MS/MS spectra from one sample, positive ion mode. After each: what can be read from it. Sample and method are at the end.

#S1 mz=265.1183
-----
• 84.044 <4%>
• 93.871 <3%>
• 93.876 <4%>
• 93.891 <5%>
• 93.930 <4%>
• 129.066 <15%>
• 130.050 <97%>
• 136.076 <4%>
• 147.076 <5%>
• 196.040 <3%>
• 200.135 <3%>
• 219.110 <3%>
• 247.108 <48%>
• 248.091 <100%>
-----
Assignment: Level 3: C13H16N2O4 | [M+H]+ | Phenylacetylglutamine or isomer | NC(=O)CCC(NC(=O)Cc1ccccc1)C(=O)O. Compound class: Organic acids and derivatives / Carboxylic acids and derivatives. Elutes at 277 s.
Peak assignments: m/z 84.044 C4H6NO+ | m/z 129.066 C5H9N2O2+ | m/z 130.050 C5H8NO3+ | m/z 136.076 C8H10NO+ | m/z 147.076 C5H11N2O3+ | m/z 247.108 C13H15N2O3+ | m/z 248.091 C13H14NO4+

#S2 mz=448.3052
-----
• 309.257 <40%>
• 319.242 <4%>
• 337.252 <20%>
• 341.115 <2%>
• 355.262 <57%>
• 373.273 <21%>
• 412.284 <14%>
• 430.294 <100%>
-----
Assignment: Composition C26H42NO5+; not identified further. Likely class: Steroids and steroid derivatives. Elutes at 546 s.
Peak assignments: m/z 309.257 C23H33+ | m/z 319.242 C24H31+ | m/z 337.252 C24H33O+ | m/z 355.262 C24H35O2+ | m/z 373.273 C24H37O3+ | m/z 412.284 C26H38NO3+ | m/z 430.294 C26H40NO4+

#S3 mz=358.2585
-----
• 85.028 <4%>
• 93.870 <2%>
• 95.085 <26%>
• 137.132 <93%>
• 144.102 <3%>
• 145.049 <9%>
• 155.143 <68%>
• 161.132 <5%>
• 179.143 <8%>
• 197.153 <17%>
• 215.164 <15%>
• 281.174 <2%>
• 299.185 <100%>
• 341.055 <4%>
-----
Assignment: Composition C19H36NO5+; not identified further. Elutes at 484 s.
Peak assignments: m/z 85.028 C4H5O2+ | m/z 95.085 C7H11+ | m/z 137.132 C10H17+ | m/z 145.049 C6H9O4+ | m/z 155.143 C10H19O+ | m/z 161.132 C12H17+ | m/z 179.143 C12H19O+ | m/z 197.153 C12H21O2+ | m/z 215.164 C12H23O3+ | m/z 299.185 C16H27O5+

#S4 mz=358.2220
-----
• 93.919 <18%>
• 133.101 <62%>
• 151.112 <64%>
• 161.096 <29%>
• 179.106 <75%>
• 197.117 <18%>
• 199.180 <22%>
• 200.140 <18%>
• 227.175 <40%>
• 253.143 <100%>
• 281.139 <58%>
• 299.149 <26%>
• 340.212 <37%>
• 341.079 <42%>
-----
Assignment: Composition C18H32NO6+; not identified further. Elutes at 363 s.
Peak assignments: m/z 133.101 C10H13+ | m/z 151.112 C10H15O+ | m/z 161.096 C11H13O+ | m/z 179.106 C11H15O2+ | m/z 197.117 C11H17O3+ | m/z 253.143 C14H21O4+ | m/z 281.139 C15H21O5+ | m/z 299.149 C15H23O6+ | m/z 340.212 C18H30NO5+

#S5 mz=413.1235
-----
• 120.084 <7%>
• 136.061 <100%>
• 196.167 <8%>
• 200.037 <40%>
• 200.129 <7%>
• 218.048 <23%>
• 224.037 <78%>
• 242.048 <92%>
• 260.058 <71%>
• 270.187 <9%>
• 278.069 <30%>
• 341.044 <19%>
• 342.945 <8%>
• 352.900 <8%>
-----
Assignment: Ion C15H21N6O6S+, likely [M+H]+ of C15H20N6O6S; structure open. Likely class: 5'-deoxyribonucleosides. Elutes at 109 s.
Peak assignments: m/z 120.084 C5H14NS+ | m/z 136.061 C5H6N5+ | m/z 200.037 C8H10NO3S+ | m/z 218.048 C8H12NO4S+ | m/z 224.037 C10H10NO3S+ | m/z 242.048 C10H12NO4S+ | m/z 260.058 C10H14NO5S+
Ranked candidates for C15H20N6O6S [M+H]+: CC(=O)NC(CSCC1OC(n2cnc3c(N)ncnc32)C(O)C1O)C(=O)O (in silico), p=19% | none of these, p=81%

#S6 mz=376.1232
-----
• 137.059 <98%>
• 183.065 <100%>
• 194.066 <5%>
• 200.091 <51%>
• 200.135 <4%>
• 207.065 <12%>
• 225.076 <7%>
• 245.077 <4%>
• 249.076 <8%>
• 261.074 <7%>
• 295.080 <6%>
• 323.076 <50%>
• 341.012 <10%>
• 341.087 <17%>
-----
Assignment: Composition C15H22NO10+; not identified further. Likely class: Organooxygen compounds. Elutes at 235 s.
Peak assignments: m/z 137.059 C8H9O2+ | m/z 183.065 C9H11O4+ | m/z 194.066 C6H12NO6+ | m/z 200.091 C9H14NO4+ | m/z 207.065 C11H11O4+ | m/z 225.076 C11H13O5+ | m/z 249.076 C13H13O5+ | m/z 261.074 C14H13O5+ | m/z 295.080 C14H15O7+ | m/z 323.076 C15H15O8+ | m/z 341.087 C15H17O9+

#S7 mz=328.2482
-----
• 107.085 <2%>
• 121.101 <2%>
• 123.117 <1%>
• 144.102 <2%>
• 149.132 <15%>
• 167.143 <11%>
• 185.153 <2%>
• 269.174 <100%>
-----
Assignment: Composition C18H34NO4+; not identified further. Likely class: Fatty Acyls. Elutes at 513 s.
Peak assignments: m/z 149.132 C11H17+ | m/z 167.143 C11H19O+ | m/z 269.174 C15H25O4+

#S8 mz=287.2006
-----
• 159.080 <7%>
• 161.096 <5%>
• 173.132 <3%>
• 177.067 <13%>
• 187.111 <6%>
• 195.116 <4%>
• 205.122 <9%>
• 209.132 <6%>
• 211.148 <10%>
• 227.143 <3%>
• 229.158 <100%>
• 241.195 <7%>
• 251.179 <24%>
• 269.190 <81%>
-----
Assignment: Composition C19H27O2+; not identified further. Elutes at 460 s.
Peak assignments: m/z 159.080 C11H11O+ | m/z 161.096 C11H13O+ | m/z 187.111 C13H15O+ | m/z 205.122 C13H17O2+ | m/z 209.132 C16H17+ | m/z 211.148 C16H19+ | m/z 229.158 C16H21O+ | m/z 241.195 C18H25+ | m/z 251.179 C19H23+ | m/z 269.190 C19H25O+

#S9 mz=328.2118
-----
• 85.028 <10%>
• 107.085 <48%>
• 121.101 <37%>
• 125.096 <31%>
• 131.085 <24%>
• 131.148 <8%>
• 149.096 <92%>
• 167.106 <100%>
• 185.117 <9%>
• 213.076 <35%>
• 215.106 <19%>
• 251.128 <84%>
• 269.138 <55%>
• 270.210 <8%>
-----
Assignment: Composition C17H30NO5+; not identified further. Elutes at 376 s.
Peak assignments: m/z 85.028 C4H5O2+ | m/z 107.085 C8H11+ | m/z 121.101 C9H13+ | m/z 125.096 C8H13O+ | m/z 131.085 C10H11+ | m/z 149.096 C10H13O+ | m/z 167.106 C10H15O2+ | m/z 185.117 C10H17O3+ | m/z 213.076 C10H13O5+ | m/z 215.106 C14H15O2+ | m/z 251.128 C14H19O4+ | m/z 269.138 C14H21O5+

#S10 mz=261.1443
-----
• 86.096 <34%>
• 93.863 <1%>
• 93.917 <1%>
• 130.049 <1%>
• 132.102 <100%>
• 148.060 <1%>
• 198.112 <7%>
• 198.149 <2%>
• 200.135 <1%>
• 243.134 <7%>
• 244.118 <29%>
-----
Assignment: C11H20N2O5, [M+H]+: gamma-Glutamylleucine or an isomer (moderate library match). CC(C)CC(NC(=O)CCC(N)C(=O)O)C(=O)O. Belongs to Organic acids and derivatives / Carboxylic acids and derivatives. Elutes at 229 s.
Peak assignments: m/z 86.096 C5H12N+ | m/z 130.049 C5H8NO3+ | m/z 132.102 C6H14NO2+ | m/z 198.112 C10H16NO3+ | m/z 243.134 C11H19N2O4+ | m/z 244.118 C11H18NO5+

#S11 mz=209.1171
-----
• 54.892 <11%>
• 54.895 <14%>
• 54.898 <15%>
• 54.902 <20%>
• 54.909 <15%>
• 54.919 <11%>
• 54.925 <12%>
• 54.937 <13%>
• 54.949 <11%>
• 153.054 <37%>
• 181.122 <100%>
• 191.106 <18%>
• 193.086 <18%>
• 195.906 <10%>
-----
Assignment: Composition C12H17O3+; not identified further. Elutes at 581 s.
Peak assignments: m/z 153.054 C8H9O3+ | m/z 181.122 C11H17O2+ | m/z 191.106 C12H15O2+ | m/z 193.086 C11H13O3+

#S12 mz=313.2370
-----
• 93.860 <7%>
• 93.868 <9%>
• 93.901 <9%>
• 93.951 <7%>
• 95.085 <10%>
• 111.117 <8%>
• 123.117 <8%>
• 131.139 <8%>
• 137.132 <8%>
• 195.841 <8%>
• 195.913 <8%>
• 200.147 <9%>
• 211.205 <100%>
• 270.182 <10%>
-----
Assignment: Composition C18H33O4+; not identified further. Elutes at 582 s.
Peak assignments: m/z 95.085 C7H11+ | m/z 111.117 C8H15+ | m/z 123.117 C9H15+ | m/z 137.132 C10H17+ | m/z 211.205 C14H27O+

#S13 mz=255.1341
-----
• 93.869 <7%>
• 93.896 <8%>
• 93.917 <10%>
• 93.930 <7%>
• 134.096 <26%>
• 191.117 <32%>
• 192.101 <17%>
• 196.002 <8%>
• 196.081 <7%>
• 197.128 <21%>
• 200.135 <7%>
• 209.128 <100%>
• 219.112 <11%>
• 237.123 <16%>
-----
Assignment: Ion formula probably C12H19N2O4+. Likely class: Carboxylic acids and derivatives. Elutes at 224 s.
Peak assignments: m/z 134.096 C9H12N+ | m/z 191.117 C11H15N2O+ | m/z 192.101 C11H14NO2+ | m/z 197.128 C10H17N2O2+ | m/z 209.128 C11H17N2O2+ | m/z 219.112 C12H15N2O2+ | m/z 237.123 C12H17N2O3+

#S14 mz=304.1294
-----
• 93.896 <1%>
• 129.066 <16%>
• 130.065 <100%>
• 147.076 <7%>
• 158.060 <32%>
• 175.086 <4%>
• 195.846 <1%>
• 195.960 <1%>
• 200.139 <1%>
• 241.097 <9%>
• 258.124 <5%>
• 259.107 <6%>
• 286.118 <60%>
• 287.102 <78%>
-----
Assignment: Ion C15H18N3O4+, likely [M+H]+ of C15H17N3O4; structure open. Likely class: Carboxylic acids and derivatives. Elutes at 309 s.
Peak assignments: m/z 129.066 C5H9N2O2+ | m/z 130.065 C9H8N+ | m/z 147.076 C5H11N2O3+ | m/z 158.060 C10H8NO+ | m/z 241.097 C14H13N2O2+ | m/z 259.107 C14H15N2O3+ | m/z 286.118 C15H16N3O3+ | m/z 287.102 C15H15N2O4+
Ranked candidates for C15H17N3O4 [M+H]+: indol-3-ylacetylglutamine, NC(=O)CCC(NC(=O)Cc1c[nH]c2ccccc12)C(=O)O, p=38% | NC(=O)CCC(NC(=O)Cc1cc2ccccc2[nH]1)C(=O)O, p=4% | none of these, p=58%

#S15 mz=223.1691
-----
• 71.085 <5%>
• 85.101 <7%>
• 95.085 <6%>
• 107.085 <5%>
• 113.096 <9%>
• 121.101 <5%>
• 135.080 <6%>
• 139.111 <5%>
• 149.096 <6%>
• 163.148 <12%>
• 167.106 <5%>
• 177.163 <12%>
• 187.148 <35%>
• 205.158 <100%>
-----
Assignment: Ion C14H23O2+, likely [M+H]+ of C14H22O2; structure open. Elutes at 435 s.
Peak assignments: m/z 71.085 C5H11+ | m/z 85.101 C6H13+ | m/z 95.085 C7H11+ | m/z 107.085 C8H11+ | m/z 113.096 C7H13O+ | m/z 121.101 C9H13+ | m/z 135.080 C9H11O+ | m/z 139.111 C9H15O+ | m/z 149.096 C10H13O+ | m/z 163.148 C12H19+ | m/z 167.106 C10H15O2+ | m/z 177.163 C13H21+ | m/z 187.148 C14H19+ | m/z 205.158 C14H21O+

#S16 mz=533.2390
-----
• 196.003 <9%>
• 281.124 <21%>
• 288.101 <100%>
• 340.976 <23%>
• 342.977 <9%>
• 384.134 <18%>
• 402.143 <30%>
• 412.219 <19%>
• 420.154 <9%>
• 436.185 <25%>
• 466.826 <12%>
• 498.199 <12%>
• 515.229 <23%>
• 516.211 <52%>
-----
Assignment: Ion C21H37N6O8S+, likely [M+H]+ of C21H36N6O8S; structure open. Likely class: Polypeptides. Elutes at 147 s.
Peak assignments: m/z 281.124 C12H17N4O4+ | m/z 402.143 C15H24N5O6S+ | m/z 412.219 C18H30N5O6+ | m/z 420.154 C15H26N5O7S+ | m/z 436.185 C16H30N5O7S+ | m/z 498.199 C21H32N5O7S+ | m/z 515.229 C21H35N6O7S+ | m/z 516.211 C21H34N5O8S+

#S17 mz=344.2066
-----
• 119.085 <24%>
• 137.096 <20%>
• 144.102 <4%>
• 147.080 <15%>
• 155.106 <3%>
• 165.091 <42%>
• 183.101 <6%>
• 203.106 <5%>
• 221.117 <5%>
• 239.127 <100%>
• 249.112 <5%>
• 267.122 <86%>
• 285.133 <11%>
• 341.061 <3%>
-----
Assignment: Composition C17H30NO6+; not identified further. Elutes at 340 s.
Peak assignments: m/z 119.085 C9H11+ | m/z 137.096 C9H13O+ | m/z 147.080 C10H11O+ | m/z 165.091 C10H13O2+ | m/z 183.101 C10H15O3+ | m/z 239.127 C13H19O4+ | m/z 249.112 C14H17O4+ | m/z 267.122 C14H19O5+ | m/z 285.133 C14H21O6+

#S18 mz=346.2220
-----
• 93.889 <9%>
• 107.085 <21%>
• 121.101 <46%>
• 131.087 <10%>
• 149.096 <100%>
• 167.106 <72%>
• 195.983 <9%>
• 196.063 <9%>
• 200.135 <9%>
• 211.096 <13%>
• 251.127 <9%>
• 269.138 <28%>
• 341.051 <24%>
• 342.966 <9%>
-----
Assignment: Composition C17H32NO6+; not identified further. Elutes at 274 s.
Peak assignments: m/z 107.085 C8H11+ | m/z 121.101 C9H13+ | m/z 149.096 C10H13O+ | m/z 167.106 C10H15O2+ | m/z 251.127 C14H19O4+ | m/z 269.138 C14H21O5+

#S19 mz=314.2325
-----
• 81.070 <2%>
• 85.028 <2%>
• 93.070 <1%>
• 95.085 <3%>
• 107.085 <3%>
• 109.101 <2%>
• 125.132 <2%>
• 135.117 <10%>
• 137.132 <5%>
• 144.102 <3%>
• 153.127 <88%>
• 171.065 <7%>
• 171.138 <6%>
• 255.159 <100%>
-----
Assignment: Composition C17H32NO4+; not identified further. Likely class: Fatty Acyls. Elutes at 461 s.
Peak assignments: m/z 135.117 C10H15+ | m/z 137.132 C10H17+ | m/z 153.127 C10H17O+ | m/z 171.065 C8H11O4+ | m/z 171.138 C10H19O2+ | m/z 255.159 C14H23O4+

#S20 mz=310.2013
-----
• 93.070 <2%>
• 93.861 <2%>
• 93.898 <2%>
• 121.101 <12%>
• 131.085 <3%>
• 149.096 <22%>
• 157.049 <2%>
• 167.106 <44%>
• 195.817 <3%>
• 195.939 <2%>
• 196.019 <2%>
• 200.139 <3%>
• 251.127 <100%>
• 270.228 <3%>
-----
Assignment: Composition C17H28NO4+; not identified further. Elutes at 413 s.
Peak assignments: m/z 121.101 C9H13+ | m/z 149.096 C10H13O+ | m/z 167.106 C10H15O2+ | m/z 251.127 C14H19O4+

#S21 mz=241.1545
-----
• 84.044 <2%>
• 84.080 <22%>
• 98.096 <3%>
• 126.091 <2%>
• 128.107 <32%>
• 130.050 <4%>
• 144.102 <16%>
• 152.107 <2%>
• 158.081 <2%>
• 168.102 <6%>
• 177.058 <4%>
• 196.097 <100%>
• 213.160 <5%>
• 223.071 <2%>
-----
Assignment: Composition C12H21N2O3+; not identified further. Elutes at 80 s.
Peak assignments: m/z 84.080 C5H10N+ | m/z 128.107 C7H14NO+ | m/z 144.102 C7H14NO2+ | m/z 168.102 C9H14NO2+ | m/z 196.097 C10H14NO3+ | m/z 213.160 C11H21N2O2+

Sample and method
Organism: Homo sapiens
MS platform: LTQ Orbitrap
Material: urine
Method: positive ionization, DDA, LTQ Orbitrap
Treatment: bilberry (Vaccinium myrtillus) supplement
Time: 48 h
Project: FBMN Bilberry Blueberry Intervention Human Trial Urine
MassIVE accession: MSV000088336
